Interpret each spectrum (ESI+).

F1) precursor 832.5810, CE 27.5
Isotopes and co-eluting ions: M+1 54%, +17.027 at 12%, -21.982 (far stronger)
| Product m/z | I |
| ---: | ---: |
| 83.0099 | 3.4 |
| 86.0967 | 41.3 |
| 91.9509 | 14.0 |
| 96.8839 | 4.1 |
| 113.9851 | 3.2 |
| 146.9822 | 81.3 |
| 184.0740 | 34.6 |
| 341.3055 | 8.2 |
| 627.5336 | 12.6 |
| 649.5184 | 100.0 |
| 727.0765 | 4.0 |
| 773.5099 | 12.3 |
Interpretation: C46H84NNaO8P+; most likely C46H84NO8P as [M+Na]+. No structure assigned. Class: Glycerophospholipids. Confidence 0.96. Eluted at 644 s.
Assigned peaks: 86.0967 C5H12N+; 146.9822 C2H5NaO4P+; 341.3055 C21H41O3+; 773.5099 C43H75NaO8P+ loss of C3H9N

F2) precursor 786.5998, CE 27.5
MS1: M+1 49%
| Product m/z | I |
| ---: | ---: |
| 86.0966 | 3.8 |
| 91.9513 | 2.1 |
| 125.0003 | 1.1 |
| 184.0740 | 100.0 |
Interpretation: Ion formula C44H85NO8P+; adduct and structure open. Class: Glycerophospholipids. Confidence 1.00. Eluted at 651 s.
Assigned peaks: 184.0740 C5H15NO4P+

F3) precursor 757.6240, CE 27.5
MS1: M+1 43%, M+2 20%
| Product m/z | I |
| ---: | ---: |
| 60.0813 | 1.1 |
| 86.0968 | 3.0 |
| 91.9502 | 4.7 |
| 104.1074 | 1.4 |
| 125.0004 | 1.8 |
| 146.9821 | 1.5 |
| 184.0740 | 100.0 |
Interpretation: [M+H]+ of SM 38:2;O2, C43H85N2O6P (rule-based lipid annotation). Eluted at 652 s.
Assigned peaks: 184.0740 C5H15NO4P+

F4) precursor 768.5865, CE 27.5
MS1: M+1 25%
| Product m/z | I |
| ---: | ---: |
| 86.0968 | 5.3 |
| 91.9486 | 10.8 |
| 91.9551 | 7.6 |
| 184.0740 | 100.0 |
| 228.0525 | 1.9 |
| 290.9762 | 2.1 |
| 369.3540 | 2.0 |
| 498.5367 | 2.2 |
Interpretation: Level 3: PC O-36:4 | C44H82NO7P | [M+H]+. Sum composition; the individual chains are not resolved. Eluted at 655 s.
Assigned peaks: 86.0968 C5H12N+; 184.0740 C5H15NO4P+

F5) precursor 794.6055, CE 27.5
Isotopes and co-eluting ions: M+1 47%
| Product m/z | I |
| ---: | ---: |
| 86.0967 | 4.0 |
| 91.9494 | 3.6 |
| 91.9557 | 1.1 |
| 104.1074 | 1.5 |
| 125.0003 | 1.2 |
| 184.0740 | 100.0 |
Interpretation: ether phosphatidylcholine; PC O-38:5; C46H84NO7P; [M+H]+. Eluted at 658 s.
Assigned peaks: 86.0967 C5H12N+; 184.0740 C5H15NO4P+

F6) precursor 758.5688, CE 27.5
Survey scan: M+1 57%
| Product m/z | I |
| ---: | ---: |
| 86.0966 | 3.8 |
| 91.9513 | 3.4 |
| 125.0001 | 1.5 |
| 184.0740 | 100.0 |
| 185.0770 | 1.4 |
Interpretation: Level 3: PC 34:2 | C42H80NO8P | [M+H]+. Eluted at 658 s.
Assigned peaks: 184.0740 C5H15NO4P+

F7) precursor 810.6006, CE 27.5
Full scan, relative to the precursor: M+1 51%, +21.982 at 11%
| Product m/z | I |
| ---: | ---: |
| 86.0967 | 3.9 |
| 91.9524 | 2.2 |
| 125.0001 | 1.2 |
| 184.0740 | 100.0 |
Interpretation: C46H85NO8P+; most likely C46H84NO8P as [M+H]+. No structure assigned. Class: Glycerophospholipids. Confidence 0.99. Eluted at 661 s.
Assigned peaks: 184.0740 C5H15NO4P+

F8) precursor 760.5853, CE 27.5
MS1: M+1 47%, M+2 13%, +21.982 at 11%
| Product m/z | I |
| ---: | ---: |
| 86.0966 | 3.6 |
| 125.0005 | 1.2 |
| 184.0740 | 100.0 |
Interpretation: C42H83NO8P+; most likely C42H82NO8P as [M+H]+. No structure assigned. Class: Glycerophospholipids. Confidence 0.94. Eluted at 663 s.
Assigned peaks: 184.0740 C5H15NO4P+

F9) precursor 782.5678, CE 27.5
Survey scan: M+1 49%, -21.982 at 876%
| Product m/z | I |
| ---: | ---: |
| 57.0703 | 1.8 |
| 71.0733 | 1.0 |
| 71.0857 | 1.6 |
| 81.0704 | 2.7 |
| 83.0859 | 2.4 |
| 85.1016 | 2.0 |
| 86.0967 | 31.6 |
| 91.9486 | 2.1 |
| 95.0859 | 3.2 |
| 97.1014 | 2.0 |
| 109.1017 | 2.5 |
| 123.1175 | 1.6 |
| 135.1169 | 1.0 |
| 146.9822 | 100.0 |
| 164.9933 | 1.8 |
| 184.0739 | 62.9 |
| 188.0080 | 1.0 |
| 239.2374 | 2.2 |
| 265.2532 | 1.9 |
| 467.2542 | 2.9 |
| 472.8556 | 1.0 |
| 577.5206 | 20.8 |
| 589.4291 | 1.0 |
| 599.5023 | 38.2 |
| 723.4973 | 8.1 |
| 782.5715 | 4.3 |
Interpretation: Lipid PC 34:1 (C42H82NO8P, [M+Na]+); chains and positions are not fixed. Confidence 0.92. Eluted at 664 s.
Assigned peaks: 86.0967 C5H12N+; 146.9822 C2H5NaO4P+; 723.4973 C39H73NaO8P+ loss of C3H9N; 782.5715 C42H82NNaO8P+ precursor

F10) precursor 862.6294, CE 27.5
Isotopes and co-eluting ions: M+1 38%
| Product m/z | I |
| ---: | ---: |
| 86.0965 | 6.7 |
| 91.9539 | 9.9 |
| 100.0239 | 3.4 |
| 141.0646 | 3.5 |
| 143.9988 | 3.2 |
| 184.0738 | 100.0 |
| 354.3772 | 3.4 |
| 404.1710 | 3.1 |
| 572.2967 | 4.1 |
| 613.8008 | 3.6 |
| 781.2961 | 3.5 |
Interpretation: Fragments are those of a phosphatidylcholine. Mass fits PC 42:6, C50H88NO8P, as [M+H]+. Eluted at 665 s.
Assigned peaks: 86.0965 C5H12N+; 184.0738 C5H15NO4P+

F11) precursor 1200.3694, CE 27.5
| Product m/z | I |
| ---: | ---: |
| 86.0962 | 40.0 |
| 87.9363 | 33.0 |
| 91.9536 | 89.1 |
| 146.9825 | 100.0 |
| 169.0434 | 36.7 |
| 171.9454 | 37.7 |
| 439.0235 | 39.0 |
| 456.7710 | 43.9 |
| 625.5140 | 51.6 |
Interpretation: Not annotated. Eluted at 667 s.

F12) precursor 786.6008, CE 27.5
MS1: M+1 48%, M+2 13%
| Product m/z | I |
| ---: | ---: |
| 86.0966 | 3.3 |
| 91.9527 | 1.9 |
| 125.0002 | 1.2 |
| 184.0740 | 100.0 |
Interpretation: Ion formula C44H85NO8P+; adduct and structure open. Class: Glycerophospholipids. Confidence 1.00. Eluted at 675 s.
Assigned peaks: 184.0740 C5H15NO4P+

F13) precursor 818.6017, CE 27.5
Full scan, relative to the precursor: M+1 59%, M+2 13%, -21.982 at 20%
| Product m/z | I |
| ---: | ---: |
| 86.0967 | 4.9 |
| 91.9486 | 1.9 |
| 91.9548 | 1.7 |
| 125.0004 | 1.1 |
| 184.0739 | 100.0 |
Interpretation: [M+H]+ of PC O-40:7, C48H84NO7P (rule-based lipid annotation). Eluted at 678 s.
Assigned peaks: 86.0967 C5H12N+; 184.0739 C5H15NO4P+

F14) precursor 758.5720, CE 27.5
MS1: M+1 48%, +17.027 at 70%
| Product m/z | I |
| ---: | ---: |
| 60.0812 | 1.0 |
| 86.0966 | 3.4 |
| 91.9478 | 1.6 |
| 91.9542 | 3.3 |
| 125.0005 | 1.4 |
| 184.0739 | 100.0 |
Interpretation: Lipid: PC 34:2 (C42H80NO8P, [M+H]+). Only the total of carbons and double bonds is known. Eluted at 680 s.
Assigned peaks: 184.0739 C5H15NO4P+

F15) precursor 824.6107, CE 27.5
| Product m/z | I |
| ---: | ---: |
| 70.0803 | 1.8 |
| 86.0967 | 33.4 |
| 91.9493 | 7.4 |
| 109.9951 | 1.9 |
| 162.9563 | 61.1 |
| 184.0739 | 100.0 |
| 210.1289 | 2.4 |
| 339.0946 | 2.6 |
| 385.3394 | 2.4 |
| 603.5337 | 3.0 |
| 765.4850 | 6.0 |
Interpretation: C47H87NO8P+; most likely C47H86NO8P as [M+H]+. No structure assigned. Class: Glycerophospholipids. Confidence 0.95. Eluted at 681 s.
Assigned peaks: 86.0967 C5H12N+; 184.0739 C5H15NO4P+

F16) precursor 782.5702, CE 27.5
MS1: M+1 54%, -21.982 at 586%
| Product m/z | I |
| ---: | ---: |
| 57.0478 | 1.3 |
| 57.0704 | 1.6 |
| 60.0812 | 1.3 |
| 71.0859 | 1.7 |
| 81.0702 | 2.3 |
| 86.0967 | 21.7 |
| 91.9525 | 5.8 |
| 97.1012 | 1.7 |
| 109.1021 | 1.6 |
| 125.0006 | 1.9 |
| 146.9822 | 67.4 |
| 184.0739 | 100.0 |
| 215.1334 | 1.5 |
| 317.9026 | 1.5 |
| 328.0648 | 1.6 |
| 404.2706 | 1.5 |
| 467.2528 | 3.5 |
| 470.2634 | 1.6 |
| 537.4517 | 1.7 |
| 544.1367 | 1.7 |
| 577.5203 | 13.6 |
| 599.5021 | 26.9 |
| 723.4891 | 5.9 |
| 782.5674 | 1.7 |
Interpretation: Ion formula C42H82NNaO8P+; adduct and structure open. Class: Glycerophospholipids. Confidence 0.95. Eluted at 687 s.
Assigned peaks: 86.0967 C5H12N+; 146.9822 C2H5NaO4P+; 782.5674 C42H82NNaO8P+ precursor

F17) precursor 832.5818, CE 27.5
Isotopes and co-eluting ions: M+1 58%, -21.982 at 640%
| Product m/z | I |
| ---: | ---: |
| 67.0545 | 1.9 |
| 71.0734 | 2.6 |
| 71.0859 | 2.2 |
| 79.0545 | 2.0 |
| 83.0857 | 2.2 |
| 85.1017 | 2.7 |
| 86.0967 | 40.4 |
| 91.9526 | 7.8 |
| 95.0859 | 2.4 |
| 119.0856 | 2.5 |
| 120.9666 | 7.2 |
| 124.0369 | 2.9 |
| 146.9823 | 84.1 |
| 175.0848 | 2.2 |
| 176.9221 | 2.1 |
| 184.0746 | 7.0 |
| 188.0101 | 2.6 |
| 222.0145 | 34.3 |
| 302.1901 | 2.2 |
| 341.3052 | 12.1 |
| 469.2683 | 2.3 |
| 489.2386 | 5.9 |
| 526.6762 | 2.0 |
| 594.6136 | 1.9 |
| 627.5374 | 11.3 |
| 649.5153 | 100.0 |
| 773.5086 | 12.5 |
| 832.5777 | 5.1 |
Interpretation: C46H84NNaO8P+; most likely C46H84NO8P as [M+Na]+. No structure assigned. Class: Glycerophospholipids. Confidence 0.93. Eluted at 688 s.
Assigned peaks: 86.0967 C5H12N+; 146.9823 C2H5NaO4P+; 222.0145 C4H10NNaO6P+; 341.3052 C21H41O3+; 489.2386 C25H39NaO6P+; 773.5086 C43H75NaO8P+ loss of C3H9N; 832.5777 C46H84NNaO8P+ precursor

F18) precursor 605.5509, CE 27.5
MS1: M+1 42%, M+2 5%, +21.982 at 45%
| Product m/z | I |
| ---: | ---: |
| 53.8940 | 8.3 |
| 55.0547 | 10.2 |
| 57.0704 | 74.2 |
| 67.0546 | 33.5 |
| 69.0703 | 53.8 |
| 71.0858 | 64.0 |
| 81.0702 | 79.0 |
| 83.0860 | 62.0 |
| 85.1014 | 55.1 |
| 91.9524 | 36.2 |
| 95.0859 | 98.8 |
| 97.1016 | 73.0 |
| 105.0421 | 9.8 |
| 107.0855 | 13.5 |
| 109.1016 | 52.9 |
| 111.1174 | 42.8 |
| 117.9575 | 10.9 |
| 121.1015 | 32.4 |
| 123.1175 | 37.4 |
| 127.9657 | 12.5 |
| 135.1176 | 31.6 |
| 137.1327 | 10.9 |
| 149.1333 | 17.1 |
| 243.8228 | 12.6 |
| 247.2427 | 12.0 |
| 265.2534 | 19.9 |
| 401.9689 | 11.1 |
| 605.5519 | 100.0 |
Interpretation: C39H73O4+; most likely C39H74O5 as [M+H-H2O]+. No structure assigned. Class: Glycerolipids. Confidence 0.94. Eluted at 689 s.
Assigned peaks: 55.0547 C4H7+; 57.0704 C4H9+; 67.0546 C5H7+; 69.0703 C5H9+; 71.0858 C5H11+; 81.0702 C6H9+; 83.0860 C6H11+; 85.1014 C6H13+; 95.0859 C7H11+; 97.1016 C7H13+; 107.0855 C8H11+; 109.1016 C8H13+; 111.1174 C8H15+; 121.1015 C9H13+; 123.1175 C9H15+; 135.1176 C10H15+; 137.1327 C10H17+; 149.1333 C11H17+; 247.2427 C18H31+; 265.2534 C18H33O+; 605.5519 C39H73O4+ precursor

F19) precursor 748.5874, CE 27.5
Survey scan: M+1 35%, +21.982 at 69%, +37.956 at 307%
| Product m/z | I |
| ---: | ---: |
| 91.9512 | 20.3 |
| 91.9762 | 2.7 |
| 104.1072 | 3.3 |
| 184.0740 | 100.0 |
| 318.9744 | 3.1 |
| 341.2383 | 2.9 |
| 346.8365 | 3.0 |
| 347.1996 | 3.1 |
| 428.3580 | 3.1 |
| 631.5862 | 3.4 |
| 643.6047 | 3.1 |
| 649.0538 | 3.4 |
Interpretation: [M+H]+ of PC 33:0, C41H82NO8P (rule-based lipid annotation). Only the total of carbons and double bonds is known. Eluted at 689 s.
Assigned peaks: 184.0740 C5H15NO4P+

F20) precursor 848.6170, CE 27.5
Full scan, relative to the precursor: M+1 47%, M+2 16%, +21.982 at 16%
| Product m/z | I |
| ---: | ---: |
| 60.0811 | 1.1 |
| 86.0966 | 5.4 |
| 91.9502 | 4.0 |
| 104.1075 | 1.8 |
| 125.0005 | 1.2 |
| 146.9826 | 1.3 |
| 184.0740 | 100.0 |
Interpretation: Ion formula C49H87NO8P+; adduct and structure open. Class: Glycerophospholipids. Confidence 0.99. Eluted at 691 s.
Assigned peaks: 86.0966 C5H12N+; 184.0740 C5H15NO4P+

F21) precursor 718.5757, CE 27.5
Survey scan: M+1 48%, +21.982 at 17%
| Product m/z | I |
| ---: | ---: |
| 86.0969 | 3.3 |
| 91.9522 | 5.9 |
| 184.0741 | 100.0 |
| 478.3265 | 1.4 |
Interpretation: Lipid PC O-32:1 (C40H80NO7P, [M+H]+); chains and positions are not fixed. Confidence 0.92. Eluted at 697 s.
Assigned peaks: 184.0741 C5H15NO4P+

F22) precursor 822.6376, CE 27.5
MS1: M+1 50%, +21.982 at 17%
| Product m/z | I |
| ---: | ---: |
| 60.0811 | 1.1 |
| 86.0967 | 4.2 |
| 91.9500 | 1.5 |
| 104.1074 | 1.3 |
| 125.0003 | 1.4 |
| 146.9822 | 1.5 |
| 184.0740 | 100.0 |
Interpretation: Lipid: PC O-40:5 (C48H88NO7P, [M+H]+). Sum composition; the individual chains are not resolved. Eluted at 700 s.
Assigned peaks: 86.0967 C5H12N+; 184.0740 C5H15NO4P+

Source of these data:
Instrument: Thermo Q Exactive Orbitrap
Run type: pooled QC
Sample: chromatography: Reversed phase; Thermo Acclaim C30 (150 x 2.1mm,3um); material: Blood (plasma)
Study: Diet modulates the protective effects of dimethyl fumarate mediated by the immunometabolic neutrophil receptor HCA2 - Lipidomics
